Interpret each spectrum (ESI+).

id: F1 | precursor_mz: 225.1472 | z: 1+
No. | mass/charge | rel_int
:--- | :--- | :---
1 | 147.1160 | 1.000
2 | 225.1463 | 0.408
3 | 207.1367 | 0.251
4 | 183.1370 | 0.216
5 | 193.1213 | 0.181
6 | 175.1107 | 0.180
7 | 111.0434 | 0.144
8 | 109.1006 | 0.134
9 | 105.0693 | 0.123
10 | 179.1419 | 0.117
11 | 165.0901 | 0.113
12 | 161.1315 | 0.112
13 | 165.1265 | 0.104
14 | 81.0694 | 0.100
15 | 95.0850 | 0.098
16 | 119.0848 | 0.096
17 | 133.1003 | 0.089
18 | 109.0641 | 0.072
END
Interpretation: The ion is C13H21O3+. Elutes at 517 s.
Fragment ions: 225.1463 C13H21O3+ (precursor); 207.1367 C13H19O2+; 193.1213 C12H17O2+; 183.1370 C11H19O2+; 179.1419 C12H19O+; 175.1107 C12H15O+; 165.1265 C11H17O+; 165.0901 C10H13O2+; 161.1315 C12H17+; 147.1160 C11H15+; 133.1003 C10H13+; 119.0848 C9H11+; 111.0434 C6H7O2+; 109.1006 C8H13+; 109.0641 C7H9O+; 105.0693 C8H9+; 95.0850 C7H11+; 81.0694 C6H9+

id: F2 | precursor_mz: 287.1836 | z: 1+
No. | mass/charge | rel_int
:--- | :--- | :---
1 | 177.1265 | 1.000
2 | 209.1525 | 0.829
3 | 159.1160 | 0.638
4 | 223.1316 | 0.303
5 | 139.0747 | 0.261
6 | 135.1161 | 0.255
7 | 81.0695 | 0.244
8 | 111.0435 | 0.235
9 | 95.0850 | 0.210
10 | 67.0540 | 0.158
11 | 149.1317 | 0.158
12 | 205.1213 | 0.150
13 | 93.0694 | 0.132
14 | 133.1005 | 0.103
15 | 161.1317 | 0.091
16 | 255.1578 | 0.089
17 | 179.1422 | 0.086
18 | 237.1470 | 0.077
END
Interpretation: C15H27O5+; most likely C15H26O5 as [M+H]+. No structure assigned. Elutes at 511 s.
Fragment ions: 255.1578 C14H23O4+; 237.1470 C14H21O3+; 223.1316 C13H19O3+; 209.1525 C13H21O2+; 205.1213 C13H17O2+; 179.1422 C12H19O+; 177.1265 C12H17O+; 161.1317 C12H17+; 159.1160 C12H15+; 149.1317 C11H17+; 139.0747 C8H11O2+; 135.1161 C10H15+; 133.1005 C10H13+; 111.0435 C6H7O2+; 95.0850 C7H11+; 93.0694 C7H9+; 81.0695 C6H9+; 67.0540 C5H7+

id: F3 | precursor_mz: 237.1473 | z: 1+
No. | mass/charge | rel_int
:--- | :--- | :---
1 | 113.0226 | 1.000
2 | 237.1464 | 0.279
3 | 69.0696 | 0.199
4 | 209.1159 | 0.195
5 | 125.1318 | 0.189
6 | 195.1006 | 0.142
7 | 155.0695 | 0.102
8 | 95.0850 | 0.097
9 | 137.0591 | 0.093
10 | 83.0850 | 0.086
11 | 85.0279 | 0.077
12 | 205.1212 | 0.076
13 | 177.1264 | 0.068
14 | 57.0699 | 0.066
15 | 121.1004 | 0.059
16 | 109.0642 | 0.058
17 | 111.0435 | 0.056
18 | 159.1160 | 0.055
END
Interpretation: The ion is C14H21O3+. Elutes at 514 s.
Fragment ions: 237.1464 C14H21O3+ (precursor); 209.1159 C12H17O3+; 205.1212 C13H17O2+; 195.1006 C11H15O3+; 177.1264 C12H17O+; 159.1160 C12H15+; 155.0695 C8H11O3+; 137.0591 C8H9O2+; 125.1318 C9H17+; 121.1004 C9H13+; 113.0226 C5H5O3+; 111.0435 C6H7O2+; 109.0642 C7H9O+; 95.0850 C7H11+; 85.0279 C4H5O2+; 83.0850 C6H11+; 69.0696 C5H9+; 57.0699 C4H9+

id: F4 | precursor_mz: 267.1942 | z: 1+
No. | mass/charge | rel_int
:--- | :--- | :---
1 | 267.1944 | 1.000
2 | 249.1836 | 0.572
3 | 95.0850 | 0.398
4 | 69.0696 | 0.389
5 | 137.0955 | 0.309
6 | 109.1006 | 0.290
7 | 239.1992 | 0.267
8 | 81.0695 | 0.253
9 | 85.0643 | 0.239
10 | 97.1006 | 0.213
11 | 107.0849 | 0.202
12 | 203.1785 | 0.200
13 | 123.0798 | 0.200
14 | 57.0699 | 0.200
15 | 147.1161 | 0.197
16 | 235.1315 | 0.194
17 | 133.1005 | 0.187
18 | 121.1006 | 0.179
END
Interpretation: The ion is C16H27O3+. Elutes at 514 s.
Fragment ions: 267.1944 C16H27O3+ (precursor); 249.1836 C16H25O2+; 239.1992 C15H27O2+; 203.1785 C15H23+; 147.1161 C11H15+; 137.0955 C9H13O+; 133.1005 C10H13+; 123.0798 C8H11O+; 121.1006 C9H13+; 109.1006 C8H13+; 107.0849 C8H11+; 97.1006 C7H13+; 95.0850 C7H11+; 85.0643 C5H9O+; 81.0695 C6H9+; 69.0696 C5H9+; 57.0699 C4H9+

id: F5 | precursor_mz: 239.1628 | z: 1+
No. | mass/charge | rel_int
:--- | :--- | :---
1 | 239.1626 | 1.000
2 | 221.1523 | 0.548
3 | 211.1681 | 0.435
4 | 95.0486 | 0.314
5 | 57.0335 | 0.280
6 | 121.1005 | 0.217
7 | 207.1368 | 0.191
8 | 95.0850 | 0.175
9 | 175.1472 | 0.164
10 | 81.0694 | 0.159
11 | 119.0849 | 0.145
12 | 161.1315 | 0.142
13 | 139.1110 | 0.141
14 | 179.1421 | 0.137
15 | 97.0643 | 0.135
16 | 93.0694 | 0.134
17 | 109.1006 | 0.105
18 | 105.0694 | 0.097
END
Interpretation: The ion is C14H23O3+. Elutes at 517 s.
Fragment ions: 239.1626 C14H23O3+ (precursor); 221.1523 C14H21O2+; 211.1681 C13H23O2+; 207.1368 C13H19O2+; 179.1421 C12H19O+; 175.1472 C13H19+; 161.1315 C12H17+; 139.1110 C9H15O+; 121.1005 C9H13+; 119.0849 C9H11+; 109.1006 C8H13+; 105.0694 C8H9+; 97.0643 C6H9O+; 95.0850 C7H11+; 95.0486 C6H7O+; 93.0694 C7H9+; 81.0694 C6H9+; 57.0335 C3H5O+

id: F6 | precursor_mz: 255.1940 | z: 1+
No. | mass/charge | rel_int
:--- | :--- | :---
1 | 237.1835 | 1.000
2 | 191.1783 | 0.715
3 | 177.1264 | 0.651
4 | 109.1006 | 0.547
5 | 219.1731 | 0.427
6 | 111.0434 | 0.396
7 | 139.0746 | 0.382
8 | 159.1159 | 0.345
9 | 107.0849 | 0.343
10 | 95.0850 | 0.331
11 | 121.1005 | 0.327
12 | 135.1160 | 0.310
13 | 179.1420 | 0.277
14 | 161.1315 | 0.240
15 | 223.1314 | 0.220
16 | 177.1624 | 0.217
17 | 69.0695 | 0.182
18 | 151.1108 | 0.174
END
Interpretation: The ion is C15H27O3+. Elutes at 510 s.
Fragment ions: 237.1835 C15H25O2+; 219.1731 C15H23O+; 191.1783 C14H23+; 179.1420 C12H19O+; 177.1624 C13H21+; 177.1264 C12H17O+; 161.1315 C12H17+; 159.1159 C12H15+; 151.1108 C10H15O+; 139.0746 C8H11O2+; 135.1160 C10H15+; 121.1005 C9H13+; 111.0434 C6H7O2+; 109.1006 C8H13+; 107.0849 C8H11+; 95.0850 C7H11+; 69.0695 C5H9+

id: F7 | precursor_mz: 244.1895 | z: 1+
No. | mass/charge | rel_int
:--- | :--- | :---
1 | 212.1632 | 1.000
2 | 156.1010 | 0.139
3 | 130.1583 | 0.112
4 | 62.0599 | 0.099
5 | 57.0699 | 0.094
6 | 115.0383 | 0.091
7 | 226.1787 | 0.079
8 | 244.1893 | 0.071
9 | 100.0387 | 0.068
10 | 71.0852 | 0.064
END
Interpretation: The ion is C13H26NO3+. Likely class: Fatty Acyls. Elutes at 516 s.
Fragment ions: 244.1893 C13H26NO3+ (precursor); 226.1787 C13H24NO2+; 212.1632 C12H22NO2+; 156.1010 C8H14NO2+; 130.1583 C8H20N+; 115.0383 C5H7O3+; 100.0387 C4H6NO2+; 71.0852 C5H11+; 62.0599 C2H8NO+; 57.0699 C4H9+

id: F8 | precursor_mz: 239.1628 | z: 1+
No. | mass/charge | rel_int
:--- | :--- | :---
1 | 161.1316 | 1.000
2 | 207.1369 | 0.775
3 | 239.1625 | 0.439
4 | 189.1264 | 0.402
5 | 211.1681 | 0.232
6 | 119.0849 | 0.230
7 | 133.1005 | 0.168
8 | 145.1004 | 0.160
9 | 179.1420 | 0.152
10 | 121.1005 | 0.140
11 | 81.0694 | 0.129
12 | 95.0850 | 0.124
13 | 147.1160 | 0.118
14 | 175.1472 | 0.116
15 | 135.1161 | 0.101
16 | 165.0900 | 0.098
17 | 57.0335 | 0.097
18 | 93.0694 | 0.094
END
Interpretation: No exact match. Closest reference: Methyl jasmonate, CCC=CCC1C(=O)CCC1CC(=O)OC ([M+H]+ 225.1485), shifted by +14.0157 (+CH2). Ion C14H23O3+, neutral C14H22O3. Reads as one more CH2 (methylated form or homolog). Treat the relationship as a lead only. Elutes at 512 s.
Fragment ions: 239.1625 C14H23O3+ (precursor); 207.1369 C13H19O2+; 189.1264 C13H17O+; 179.1420 C12H19O+; 175.1472 C13H19+; 165.0900 C10H13O2+; 161.1316 C12H17+; 147.1160 C11H15+; 145.1004 C11H13+; 135.1161 C10H15+; 133.1005 C10H13+; 121.1005 C9H13+; 119.0849 C9H11+; 95.0850 C7H11+; 93.0694 C7H9+; 81.0694 C6H9+; 57.0335 C3H5O+

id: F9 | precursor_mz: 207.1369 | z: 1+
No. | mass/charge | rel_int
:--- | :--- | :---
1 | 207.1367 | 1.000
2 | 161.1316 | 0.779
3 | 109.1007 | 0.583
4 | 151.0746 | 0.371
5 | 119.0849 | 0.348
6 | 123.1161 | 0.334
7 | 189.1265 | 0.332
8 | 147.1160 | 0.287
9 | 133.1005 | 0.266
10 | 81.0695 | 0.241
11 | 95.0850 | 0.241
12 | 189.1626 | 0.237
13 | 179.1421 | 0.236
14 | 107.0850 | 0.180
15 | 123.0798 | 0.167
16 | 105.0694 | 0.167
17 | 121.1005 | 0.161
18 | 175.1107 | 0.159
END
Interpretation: The ion is C13H19O2+. Elutes at 514 s.
Fragment ions: 207.1367 C13H19O2+ (precursor); 189.1265 C13H17O+; 179.1421 C12H19O+; 175.1107 C12H15O+; 161.1316 C12H17+; 151.0746 C9H11O2+; 147.1160 C11H15+; 133.1005 C10H13+; 123.1161 C9H15+; 123.0798 C8H11O+; 121.1005 C9H13+; 119.0849 C9H11+; 109.1007 C8H13+; 107.0850 C8H11+; 105.0694 C8H9+; 95.0850 C7H11+; 81.0695 C6H9+

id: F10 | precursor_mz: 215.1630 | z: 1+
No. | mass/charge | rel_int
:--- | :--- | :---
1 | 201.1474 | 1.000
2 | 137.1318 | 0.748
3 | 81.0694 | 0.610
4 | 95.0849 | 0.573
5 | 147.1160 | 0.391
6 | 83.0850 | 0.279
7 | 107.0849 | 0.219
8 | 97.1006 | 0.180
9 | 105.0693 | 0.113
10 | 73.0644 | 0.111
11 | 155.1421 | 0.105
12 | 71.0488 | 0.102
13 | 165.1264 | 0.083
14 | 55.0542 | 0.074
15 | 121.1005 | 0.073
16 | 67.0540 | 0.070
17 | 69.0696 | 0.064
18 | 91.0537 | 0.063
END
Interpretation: C12H23O3+; most likely C12H22O3 as [M+H]+. No structure assigned. Elutes at 517 s.
Fragment ions: 201.1474 C11H21O3+; 165.1264 C11H17O+; 155.1421 C10H19O+; 147.1160 C11H15+; 137.1318 C10H17+; 121.1005 C9H13+; 107.0849 C8H11+; 105.0693 C8H9+; 97.1006 C7H13+; 95.0849 C7H11+; 91.0537 C7H7+; 83.0850 C6H11+; 81.0694 C6H9+; 73.0644 C4H9O+; 71.0488 C4H7O+; 69.0696 C5H9+; 67.0540 C5H7+; 55.0542 C4H7+

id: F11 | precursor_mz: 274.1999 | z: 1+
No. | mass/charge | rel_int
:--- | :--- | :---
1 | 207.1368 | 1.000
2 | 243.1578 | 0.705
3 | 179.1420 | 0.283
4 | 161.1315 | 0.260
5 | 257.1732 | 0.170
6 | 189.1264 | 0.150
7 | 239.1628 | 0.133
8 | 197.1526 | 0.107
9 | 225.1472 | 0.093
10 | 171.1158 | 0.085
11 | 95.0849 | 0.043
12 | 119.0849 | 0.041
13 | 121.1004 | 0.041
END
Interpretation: The ion is C14H28NO4+. Elutes at 516 s.
Fragment ions: 257.1732 C14H25O4+; 243.1578 C13H23O4+; 239.1628 C14H23O3+; 225.1472 C13H21O3+; 207.1368 C13H19O2+; 197.1526 C12H21O2+; 189.1264 C13H17O+; 179.1420 C12H19O+; 171.1158 C13H15+; 161.1315 C12H17+; 121.1004 C9H13+; 119.0849 C9H11+; 95.0849 C7H11+

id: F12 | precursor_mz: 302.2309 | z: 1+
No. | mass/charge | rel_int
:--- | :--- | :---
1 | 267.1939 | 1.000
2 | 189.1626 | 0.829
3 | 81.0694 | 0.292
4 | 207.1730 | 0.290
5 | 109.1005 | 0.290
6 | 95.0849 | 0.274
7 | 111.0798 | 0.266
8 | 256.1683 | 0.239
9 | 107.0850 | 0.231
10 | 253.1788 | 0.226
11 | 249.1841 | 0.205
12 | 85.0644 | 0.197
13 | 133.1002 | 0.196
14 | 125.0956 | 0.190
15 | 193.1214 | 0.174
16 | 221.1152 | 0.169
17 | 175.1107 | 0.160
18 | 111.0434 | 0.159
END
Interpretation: The ion is C16H32NO4+. Elutes at 510 s.
Fragment ions: 267.1939 C16H27O3+; 253.1788 C15H25O3+; 249.1841 C16H25O2+; 207.1730 C14H23O+; 189.1626 C14H21+; 133.1002 C10H13+; 125.0956 C8H13O+; 111.0798 C7H11O+; 111.0434 C6H7O2+; 109.1005 C8H13+; 107.0850 C8H11+; 95.0849 C7H11+; 85.0644 C5H9O+; 81.0694 C6H9+

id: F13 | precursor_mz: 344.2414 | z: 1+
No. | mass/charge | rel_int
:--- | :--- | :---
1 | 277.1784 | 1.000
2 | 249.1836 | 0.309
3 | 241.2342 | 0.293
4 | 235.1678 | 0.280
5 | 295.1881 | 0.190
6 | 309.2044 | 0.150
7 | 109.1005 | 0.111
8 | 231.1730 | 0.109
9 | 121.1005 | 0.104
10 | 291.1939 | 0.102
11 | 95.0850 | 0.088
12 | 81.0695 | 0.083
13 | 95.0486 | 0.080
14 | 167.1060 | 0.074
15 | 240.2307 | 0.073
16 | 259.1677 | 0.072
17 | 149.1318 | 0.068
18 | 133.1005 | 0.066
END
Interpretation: C18H34NO5+; most likely C18H30O5 as [M+NH4]+. No structure assigned. Elutes at 512 s.
Fragment ions: 309.2044 C18H29O4+; 295.1881 C17H27O4+; 291.1939 C18H27O3+; 277.1784 C17H25O3+; 259.1677 C17H23O2+; 249.1836 C16H25O2+; 240.2307 C15H30NO+; 235.1678 C15H23O2+; 231.1730 C16H23O+; 167.1060 C10H15O2+; 149.1318 C11H17+; 133.1005 C10H13+; 121.1005 C9H13+; 109.1005 C8H13+; 95.0850 C7H11+; 95.0486 C6H7O+; 81.0695 C6H9+

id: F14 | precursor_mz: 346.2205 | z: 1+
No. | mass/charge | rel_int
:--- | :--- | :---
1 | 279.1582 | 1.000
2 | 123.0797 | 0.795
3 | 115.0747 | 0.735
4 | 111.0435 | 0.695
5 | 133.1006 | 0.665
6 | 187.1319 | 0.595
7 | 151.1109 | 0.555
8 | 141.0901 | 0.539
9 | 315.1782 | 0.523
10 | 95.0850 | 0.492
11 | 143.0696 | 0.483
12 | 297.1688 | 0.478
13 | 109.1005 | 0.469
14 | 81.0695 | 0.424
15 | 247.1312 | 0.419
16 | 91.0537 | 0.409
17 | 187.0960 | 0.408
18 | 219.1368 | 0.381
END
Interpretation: The ion is C17H32NO6+. Elutes at 512 s.
Fragment ions: 315.1782 C16H27O6+; 297.1688 C16H25O5+; 279.1582 C16H23O4+; 247.1312 C15H19O3+; 219.1368 C14H19O2+; 187.1319 C10H19O3+; 187.0960 C9H15O4+; 151.1109 C10H15O+; 143.0696 C7H11O3+; 141.0901 C8H13O2+; 133.1006 C10H13+; 123.0797 C8H11O+; 115.0747 C6H11O2+; 111.0435 C6H7O2+; 109.1005 C8H13+; 95.0850 C7H11+; 91.0537 C7H7+; 81.0695 C6H9+

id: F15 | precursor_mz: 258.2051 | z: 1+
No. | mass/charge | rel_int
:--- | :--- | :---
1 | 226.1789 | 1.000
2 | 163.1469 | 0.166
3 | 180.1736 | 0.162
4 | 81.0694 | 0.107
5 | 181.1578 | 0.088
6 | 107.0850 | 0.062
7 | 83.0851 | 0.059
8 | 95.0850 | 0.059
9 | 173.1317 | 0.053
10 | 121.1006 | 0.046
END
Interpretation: The ion is C14H28NO3+. Likely class: Fatty Acyls. Elutes at 512 s.
Fragment ions: 226.1789 C13H24NO2+; 181.1578 C12H21O+; 180.1736 C12H22N+; 173.1317 C13H17+; 163.1469 C12H19+; 121.1006 C9H13+; 107.0850 C8H11+; 95.0850 C7H11+; 83.0851 C6H11+; 81.0694 C6H9+

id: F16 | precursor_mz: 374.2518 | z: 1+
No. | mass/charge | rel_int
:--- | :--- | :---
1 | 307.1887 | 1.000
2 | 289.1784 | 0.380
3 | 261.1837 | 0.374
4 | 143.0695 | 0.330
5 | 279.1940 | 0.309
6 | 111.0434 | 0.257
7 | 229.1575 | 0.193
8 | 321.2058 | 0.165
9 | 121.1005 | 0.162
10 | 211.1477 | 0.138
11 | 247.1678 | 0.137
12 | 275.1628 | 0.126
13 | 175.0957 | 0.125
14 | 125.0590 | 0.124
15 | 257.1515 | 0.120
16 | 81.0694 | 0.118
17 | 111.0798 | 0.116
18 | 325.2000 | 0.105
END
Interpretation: C19H36NO6+; most likely C19H32O6 as [M+NH4]+. No structure assigned. Elutes at 516 s.
Fragment ions: 325.2000 C18H29O5+; 307.1887 C18H27O4+; 289.1784 C18H25O3+; 279.1940 C17H27O3+; 275.1628 C17H23O3+; 261.1837 C17H25O2+; 257.1515 C17H21O2+; 247.1678 C16H23O2+; 229.1575 C16H21O+; 211.1477 C16H19+; 175.0957 C8H15O4+; 143.0695 C7H11O3+; 125.0590 C7H9O2+; 121.1005 C9H13+; 111.0798 C7H11O+; 111.0434 C6H7O2+; 81.0694 C6H9+

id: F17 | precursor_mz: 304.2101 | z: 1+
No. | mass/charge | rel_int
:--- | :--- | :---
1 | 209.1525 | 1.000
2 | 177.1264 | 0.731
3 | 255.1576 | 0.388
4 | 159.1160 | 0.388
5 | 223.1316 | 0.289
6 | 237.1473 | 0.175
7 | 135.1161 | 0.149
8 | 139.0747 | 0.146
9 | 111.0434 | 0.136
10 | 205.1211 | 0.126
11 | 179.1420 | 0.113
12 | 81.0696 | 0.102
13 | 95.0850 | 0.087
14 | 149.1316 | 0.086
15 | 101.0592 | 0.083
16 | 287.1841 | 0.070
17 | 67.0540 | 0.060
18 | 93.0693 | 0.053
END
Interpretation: C15H30NO5+; most likely C15H26O5 as [M+NH4]+. No structure assigned. Elutes at 511 s.
Fragment ions: 287.1841 C15H27O5+; 255.1576 C14H23O4+; 237.1473 C14H21O3+; 223.1316 C13H19O3+; 209.1525 C13H21O2+; 205.1211 C13H17O2+; 179.1420 C12H19O+; 177.1264 C12H17O+; 159.1160 C12H15+; 149.1316 C11H17+; 139.0747 C8H11O2+; 135.1161 C10H15+; 111.0434 C6H7O2+; 101.0592 C5H9O2+; 95.0850 C7H11+; 93.0693 C7H9+; 81.0696 C6H9+; 67.0540 C5H7+

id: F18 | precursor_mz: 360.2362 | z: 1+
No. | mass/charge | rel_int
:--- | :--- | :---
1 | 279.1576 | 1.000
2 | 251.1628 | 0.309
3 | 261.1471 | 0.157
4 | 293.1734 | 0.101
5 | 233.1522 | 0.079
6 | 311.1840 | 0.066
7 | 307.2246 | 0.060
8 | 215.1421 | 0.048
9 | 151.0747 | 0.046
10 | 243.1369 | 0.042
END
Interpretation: C18H34NO6+; most likely C18H30O6 as [M+NH4]+. No structure assigned. Elutes at 514 s.
Fragment ions: 311.1840 C17H27O5+; 293.1734 C17H25O4+; 279.1576 C16H23O4+; 261.1471 C16H21O3+; 251.1628 C15H23O3+; 243.1369 C16H19O2+; 233.1522 C15H21O2+; 215.1421 C15H19O+; 151.0747 C9H11O2+

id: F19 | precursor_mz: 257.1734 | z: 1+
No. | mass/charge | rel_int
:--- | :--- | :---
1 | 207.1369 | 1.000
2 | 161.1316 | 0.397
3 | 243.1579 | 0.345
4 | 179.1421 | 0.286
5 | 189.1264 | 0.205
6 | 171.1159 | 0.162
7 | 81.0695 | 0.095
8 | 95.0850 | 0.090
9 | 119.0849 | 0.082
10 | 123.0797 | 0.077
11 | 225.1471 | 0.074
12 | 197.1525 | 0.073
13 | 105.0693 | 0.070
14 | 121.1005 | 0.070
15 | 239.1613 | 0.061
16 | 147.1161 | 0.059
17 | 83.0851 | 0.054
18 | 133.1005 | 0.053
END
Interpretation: The ion is C14H25O4+. Elutes at 514 s.
Fragment ions: 243.1579 C13H23O4+; 225.1471 C13H21O3+; 207.1369 C13H19O2+; 197.1525 C12H21O2+; 189.1264 C13H17O+; 179.1421 C12H19O+; 171.1159 C13H15+; 161.1316 C12H17+; 147.1161 C11H15+; 133.1005 C10H13+; 123.0797 C8H11O+; 121.1005 C9H13+; 119.0849 C9H11+; 105.0693 C8H9+; 95.0850 C7H11+; 83.0851 C6H11+; 81.0695 C6H9+

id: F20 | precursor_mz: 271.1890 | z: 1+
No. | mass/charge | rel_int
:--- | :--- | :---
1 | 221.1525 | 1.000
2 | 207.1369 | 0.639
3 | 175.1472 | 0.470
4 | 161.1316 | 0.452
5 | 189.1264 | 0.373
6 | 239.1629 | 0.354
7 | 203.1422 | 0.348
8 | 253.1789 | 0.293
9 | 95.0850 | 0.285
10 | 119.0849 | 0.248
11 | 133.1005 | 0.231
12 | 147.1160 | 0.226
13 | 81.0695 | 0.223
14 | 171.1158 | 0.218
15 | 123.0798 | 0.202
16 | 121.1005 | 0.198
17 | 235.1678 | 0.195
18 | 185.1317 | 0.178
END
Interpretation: C15H27O4+; most likely C15H26O4 as [M+H]+. No structure assigned. Elutes at 513 s.
Fragment ions: 253.1789 C15H25O3+; 239.1629 C14H23O3+; 235.1678 C15H23O2+; 221.1525 C14H21O2+; 207.1369 C13H19O2+; 203.1422 C14H19O+; 189.1264 C13H17O+; 185.1317 C14H17+; 175.1472 C13H19+; 171.1158 C13H15+; 161.1316 C12H17+; 147.1160 C11H15+; 133.1005 C10H13+; 123.0798 C8H11O+; 121.1005 C9H13+; 119.0849 C9H11+; 95.0850 C7H11+; 81.0695 C6H9+

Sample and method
Listed for the study as a whole: environmental samples, Synechococcus
MS platform: Q Exactive Plus
Preparation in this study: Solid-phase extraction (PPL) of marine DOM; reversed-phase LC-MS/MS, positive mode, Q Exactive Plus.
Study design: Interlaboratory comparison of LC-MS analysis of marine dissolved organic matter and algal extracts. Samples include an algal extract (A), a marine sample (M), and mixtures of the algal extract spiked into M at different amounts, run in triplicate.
Method: positive mode MS2, Q Exactive Plus
Material: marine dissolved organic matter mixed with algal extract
Title: DOM Inter-Laboratory-LCMS-2021-Lab030
MassIVE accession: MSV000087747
